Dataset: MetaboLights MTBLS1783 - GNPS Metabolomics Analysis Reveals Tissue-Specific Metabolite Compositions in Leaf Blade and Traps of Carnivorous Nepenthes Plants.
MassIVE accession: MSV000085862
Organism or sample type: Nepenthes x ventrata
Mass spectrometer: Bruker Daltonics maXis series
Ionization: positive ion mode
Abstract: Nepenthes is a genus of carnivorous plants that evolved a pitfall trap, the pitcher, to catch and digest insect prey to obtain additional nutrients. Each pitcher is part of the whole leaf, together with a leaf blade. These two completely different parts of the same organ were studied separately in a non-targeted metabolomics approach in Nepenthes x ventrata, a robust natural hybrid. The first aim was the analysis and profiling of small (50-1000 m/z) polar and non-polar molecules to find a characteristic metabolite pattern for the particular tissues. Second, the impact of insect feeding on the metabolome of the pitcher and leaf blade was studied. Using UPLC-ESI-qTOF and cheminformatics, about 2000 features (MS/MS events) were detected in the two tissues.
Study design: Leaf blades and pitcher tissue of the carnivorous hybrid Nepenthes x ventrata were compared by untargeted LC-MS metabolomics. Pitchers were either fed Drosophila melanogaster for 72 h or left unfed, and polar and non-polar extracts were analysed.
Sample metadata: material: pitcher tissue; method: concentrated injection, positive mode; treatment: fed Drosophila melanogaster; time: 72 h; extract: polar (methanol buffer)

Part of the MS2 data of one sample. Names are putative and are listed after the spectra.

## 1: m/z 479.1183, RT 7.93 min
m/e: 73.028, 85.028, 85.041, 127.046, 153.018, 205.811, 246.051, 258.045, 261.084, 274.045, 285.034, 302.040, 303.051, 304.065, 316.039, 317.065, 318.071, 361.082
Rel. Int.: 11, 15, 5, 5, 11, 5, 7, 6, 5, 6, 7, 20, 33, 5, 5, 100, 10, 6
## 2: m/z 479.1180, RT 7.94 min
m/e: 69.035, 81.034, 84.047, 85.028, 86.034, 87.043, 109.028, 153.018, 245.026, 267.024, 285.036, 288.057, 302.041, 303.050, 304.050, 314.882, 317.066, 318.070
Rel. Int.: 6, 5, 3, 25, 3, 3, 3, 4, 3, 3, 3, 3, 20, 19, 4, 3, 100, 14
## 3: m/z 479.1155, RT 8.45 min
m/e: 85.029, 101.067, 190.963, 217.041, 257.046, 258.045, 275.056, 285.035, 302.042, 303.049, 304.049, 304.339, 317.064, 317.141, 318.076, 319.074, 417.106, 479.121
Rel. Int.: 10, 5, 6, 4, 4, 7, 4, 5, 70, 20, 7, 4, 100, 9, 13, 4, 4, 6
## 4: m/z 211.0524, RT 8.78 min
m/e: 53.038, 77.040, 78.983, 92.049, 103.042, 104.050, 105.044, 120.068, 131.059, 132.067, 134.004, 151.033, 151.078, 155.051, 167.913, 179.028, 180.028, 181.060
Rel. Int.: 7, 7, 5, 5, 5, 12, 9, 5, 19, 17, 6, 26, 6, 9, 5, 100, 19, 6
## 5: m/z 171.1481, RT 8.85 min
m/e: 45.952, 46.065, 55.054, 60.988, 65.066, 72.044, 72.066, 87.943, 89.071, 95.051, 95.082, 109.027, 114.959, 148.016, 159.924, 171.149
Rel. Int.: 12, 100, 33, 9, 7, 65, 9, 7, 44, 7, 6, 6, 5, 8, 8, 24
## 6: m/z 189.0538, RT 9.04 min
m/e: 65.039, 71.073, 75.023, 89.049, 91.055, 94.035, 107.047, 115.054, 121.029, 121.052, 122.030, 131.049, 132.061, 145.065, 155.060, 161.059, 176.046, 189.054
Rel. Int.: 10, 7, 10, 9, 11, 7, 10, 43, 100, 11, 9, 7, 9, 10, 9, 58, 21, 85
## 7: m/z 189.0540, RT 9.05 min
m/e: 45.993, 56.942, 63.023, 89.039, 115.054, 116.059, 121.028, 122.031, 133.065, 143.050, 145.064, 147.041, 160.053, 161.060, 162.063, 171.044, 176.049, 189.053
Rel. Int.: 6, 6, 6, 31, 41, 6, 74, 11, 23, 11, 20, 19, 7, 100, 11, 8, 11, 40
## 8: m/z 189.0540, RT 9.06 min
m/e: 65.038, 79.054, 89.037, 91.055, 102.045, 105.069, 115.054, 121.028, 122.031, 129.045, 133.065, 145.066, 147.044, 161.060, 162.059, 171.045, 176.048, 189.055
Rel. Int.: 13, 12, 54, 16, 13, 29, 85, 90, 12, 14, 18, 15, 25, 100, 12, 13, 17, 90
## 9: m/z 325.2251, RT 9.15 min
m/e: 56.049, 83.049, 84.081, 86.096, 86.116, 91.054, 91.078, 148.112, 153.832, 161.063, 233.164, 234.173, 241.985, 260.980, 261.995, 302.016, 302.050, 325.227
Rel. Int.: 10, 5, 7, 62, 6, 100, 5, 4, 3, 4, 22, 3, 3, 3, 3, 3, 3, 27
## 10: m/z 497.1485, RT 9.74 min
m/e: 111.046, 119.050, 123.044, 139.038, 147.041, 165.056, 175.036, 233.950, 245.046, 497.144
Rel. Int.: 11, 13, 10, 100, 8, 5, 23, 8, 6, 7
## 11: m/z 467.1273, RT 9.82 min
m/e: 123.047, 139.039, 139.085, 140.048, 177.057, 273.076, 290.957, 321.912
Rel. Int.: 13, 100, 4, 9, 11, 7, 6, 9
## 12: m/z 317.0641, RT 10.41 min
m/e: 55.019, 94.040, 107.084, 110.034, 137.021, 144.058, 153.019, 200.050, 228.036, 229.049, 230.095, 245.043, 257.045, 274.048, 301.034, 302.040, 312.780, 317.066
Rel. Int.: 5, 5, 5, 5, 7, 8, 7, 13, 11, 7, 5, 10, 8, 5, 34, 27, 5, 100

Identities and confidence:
1 (479.1183): Ion formula C22H23O12+; adduct and structure open. Likely class: Flavonoids.
Fragment ions: 73.028 C3H5O2+; 85.028 C4H5O2+; 153.018 C7H5O4+; 302.040 C15H10O7+•; 317.065 C16H13O7+ (C6H10O5 lost)
2 (479.1180): Ion formula C22H23O12+; adduct and structure open. Likely class: Flavonoids. Confidence 1.00.
Fragment ions: 85.028 C4H5O2+; 153.018 C7H5O4+; 302.041 C15H10O7+•; 303.050 C15H11O7+ (C7H12O5 lost); 317.066 C16H13O7+ (C6H10O5 lost)
3 (479.1155): Ion formula C22H23O12+; adduct and structure open. Likely class: Flavonoids.
Fragment ions: 85.029 C4H5O2+; 275.056 C14H11O6+; 302.042 C15H10O7+•; 303.049 C15H11O7+ (C7H12O5 lost); 317.064 C16H13O7+ (C6H10O5 lost); 479.121 precursor
4 (211.0524): Ion C9H11N2O2S+, likely [M+H]+ of C9H10N2O2S; structure open.
Fragment ions: 53.038 C4H5+ (C5H6N2O2S lost); 92.049 C6H6N+ (C3H5NO2S lost); 104.050 C7H6N+ (C2H5NO2S lost); 105.044 C6H5N2+ (C3H6O2S lost); 131.059 C8H7N2+ (CH4O2S lost); 132.067 C8H8N2+•; 151.033 C7H7N2S+ (C2H4O2 lost); 179.028 C8H7N2OS+ (CH4O lost)
5 (171.1481): Ion C9H19N2O+, likely [M+H]+ of C9H18N2O; structure open. Likely class: Organic carbonic acids and derivatives. Confidence 0.96.
Fragment ions: 46.065 C2H8N+ (C7H11NO lost); 55.054 C4H7+ (C5H12N2O lost); 72.044 C3H6NO+ (C6H13N lost); 89.071 C3H9N2O+ (C6H10 lost); 171.149 precursor
Ranked candidates for C9H18N2O [M+H]+: 3-Cyclohexyl-1,1-dimethylurea, CN(C)C(=O)NC1CCCCC1, p=38%; none of these, p=62%
6 (189.0538): Ion formula C11H9O3+; adduct and structure open. Confidence 1.00.
Fragment ions: 65.039 C5H5+ (C6H4O3 lost); 115.054 C9H7+ (C2H2O3 lost); 121.029 C7H5O2+ (C4H4O lost); 131.049 C9H7O+ (C2H2O2 lost); 145.065 C10H9O+ (CO2 lost); 161.059 C10H9O2+ (CO lost); 176.046 C10H8O3+•; 189.054 precursor
7 (189.0540): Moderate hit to Plumbagin, CC1=CC(=O)c2c(O)cccc2C1=O; C11H8O3 as [M+H]+. The formula is firmer than the structure. Class: Naphthalenes.
Fragment ions: 115.054 C9H7+ (C2H2O3 lost); 121.028 C7H5O2+ (C4H4O lost); 133.065 C9H9O+ (C2O2 lost); 143.050 C10H7O+ (CH2O2 lost); 161.060 C10H9O2+ (CO lost); 171.044 C11H7O2+ (H2O lost); 189.053 precursor
8 (189.0540): Ion formula C11H9O3+; adduct and structure open.
Fragment ions: 65.038 C5H5+ (C6H4O3 lost); 89.037 C7H5+ (C4H4O3 lost); 105.069 C8H9+ (C3O3 lost); 115.054 C9H7+ (C2H2O3 lost); 121.028 C7H5O2+ (C4H4O lost); 133.065 C9H9O+ (C2O2 lost); 147.044 C9H7O2+ (C2H2O lost); 161.060 C10H9O2+ (CO lost); 189.055 precursor
9 (325.2251): Level 2: Denatonium | C21H29N2O | [M]+ | CC[N+](CC)(CC(=O)Nc1c(C)cccc1C)Cc1ccccc1. Class: Carboxylic acids and derivatives.
Fragment ions: 56.049 C3H6N+; 84.081 C5H10N+; 86.096 C5H12N+; 91.054 C7H7+ benzyl/tropylium; 233.164 C14H21N2O+ (C7H8 lost); 325.227 precursor
10 (497.1485): Unknown.
11 (467.1273): No annotation.
12 (317.0641): Ion formula C16H13O7+; adduct and structure open. Confidence 1.00.
Fragment ions: 94.040 C6H6O+•; 229.049 C13H9O4+ (C3H4O3 lost); 245.043 C13H9O5+ (C3H4O2 lost); 257.045 C14H9O5+ (C2H4O2 lost); 274.048 C14H10O6+•; 301.034 C15H9O7+ (CH4 lost); 302.040 C15H10O7+•; 317.066 precursor
